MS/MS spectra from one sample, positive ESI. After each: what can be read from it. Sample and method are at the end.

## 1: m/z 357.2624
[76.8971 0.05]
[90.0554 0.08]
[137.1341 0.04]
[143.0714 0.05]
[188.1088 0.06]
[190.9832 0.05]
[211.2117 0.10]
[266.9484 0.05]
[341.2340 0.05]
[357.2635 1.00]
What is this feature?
No confident match or formula. RT 6.5 min.

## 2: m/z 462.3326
[113.0702 0.68] [C5H9N2O+]
[119.0856 0.39] [C9H11+]
[131.0845 0.38] [C10H11+]
[133.1015 0.57] [C10H13+]
[145.0998 0.32]
[159.0755 1.00] [C6H11N2O3+]
[171.1165 0.33] [C13H15+]
[185.1325 0.31] [C14H17+]
[203.1780 0.30]
[287.2366 0.34] [C20H31O+ (loss of C6H13N3O3)]
Best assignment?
Likely formula C26H43N3O4 ([M+H]+, ion C26H44N3O4+). Class: Carboxylic acids and derivatives. (p = 0.93). RT 6.6 min.

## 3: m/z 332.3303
[91.0554 0.34]
[140.0415 0.04]
[149.0596 0.04]
[240.2685 1.00] [C16H34N+ (loss of C7H8)]
[241.2729 0.15]
[332.3304 0.56] [C23H42N+ (precursor)]
Annotation?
Benzyl-dimethyl-tetradecylammonium, CCCCCCCCCCCCCC[N+](C)(C)Cc1ccccc1 or a close isomer (C23H42N, [M]+). Class: Benzene and substituted derivatives. (p = 0.93). RT 6.8 min.
Possible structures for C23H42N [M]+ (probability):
Benzyl-dimethyl-tetradecylammonium, CCCCCCCCCCCCCC[N+](C)(C)Cc1ccccc1: 0.93
none of these: 0.07

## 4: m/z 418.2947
[119.0496 0.13] [C8H7O+]
[120.0574 0.05]
[123.0440 0.19] [C7H7O2+]
[136.0750 1.00] [C8H10NO+]
[137.0795 0.08]
[147.0453 0.10]
[165.0541 0.68] [C9H9O3+]
[166.0585 0.14]
[182.0803 0.36] [C9H12NO3+]
[183.0825 0.07]
What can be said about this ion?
Likely formula C25H39NO4 ([M+H]+, ion C25H40NO4+). Class: Carboxylic acids and derivatives. (p = 0.93). RT 7.0 min.

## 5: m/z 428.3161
[91.0556 0.19]
[117.0696 0.17] [C9H9+]
[118.0851 0.22] [C5H12NO2+]
[119.0842 0.14]
[120.0826 0.16]
[131.0856 0.25] [C10H11+]
[143.0870 0.25]
[151.0757 1.00] [C9H11O2+]
[167.0856 0.14] [C13H11+]
[195.1169 0.21] [C15H15+]
Best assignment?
Composition C27H42NO3+; not identified further. (p = 0.98). RT 7.7 min.
Possible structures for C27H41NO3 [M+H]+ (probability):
N-[(3,4-dimethoxyphenyl)methyl]octadeca-9,12,15-trienamide, CCC=CCC=CCC=CCCCCCCCC(=O)NCc1ccc(OC)c(OC)c1: 0.19
none of these: 0.81

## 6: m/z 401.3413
[97.0647 0.40] [C6H9O+]
[109.0651 1.00] [C7H9O+]
[109.1010 0.15] [C8H13+]
[123.0805 0.14] [C8H11O+]
[133.1028 0.18]
[173.1331 0.16] [C13H17+]
[205.1952 0.14] [C15H25+ (loss of C12H20O2)]
[253.1955 0.14]
[383.3297 0.15] [C27H43O+ (loss of H2O)]
[401.3418 0.29] [C27H45O2+ (precursor)]
Annotation?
Composition C27H45O2+; not identified further. Class: Steroids and steroid derivatives. (p = 1.00). RT 8.1 min.
Possible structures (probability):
7-alpha-hydroxy-4-cholesten-3-one, CC(C)CCCC(C)C1CCC2C3C(O)CC4=CC(=O)CCC4(C)C3CCC12C as [M+H]+: 0.28
7alpha,25-dihydroxycholesterol, CC(CCCC(C)(C)O)C1CCC2C3C(O)C=C4CC(O)CCC4(C)C3CCC12C as [M+H-H2O]+: 0.08
3-oxocholest-4-en-26-ol, CC(CO)CCCC(C)C1CCC2C3CCC4=CC(=O)CCC4(C)C3CCC12C as [M+H]+: 0.07
cholest-5-ene-3beta,7alpha,26-triol, CC(CO)CCCC(C)C1CCC2C3C(O)C=C4CC(O)CCC4(C)C3CCC12C as [M+H-H2O]+: 0.06
CCC(CCC(C)(C)O)C1CCC2C3CCC4=CC(=O)CCC4(C)C3CCC12C as [M+H]+: 0.04
none of these: 0.47

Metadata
Species: Mus musculus
MS platform: impact
Material: caecum tissue
Health: healthy
Extract: methanol-water (1:1)
Method: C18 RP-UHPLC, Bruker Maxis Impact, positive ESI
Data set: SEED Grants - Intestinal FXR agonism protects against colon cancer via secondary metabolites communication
Keywords: SEED Grants, Mouse, GNPS, Metabolomics
MassIVE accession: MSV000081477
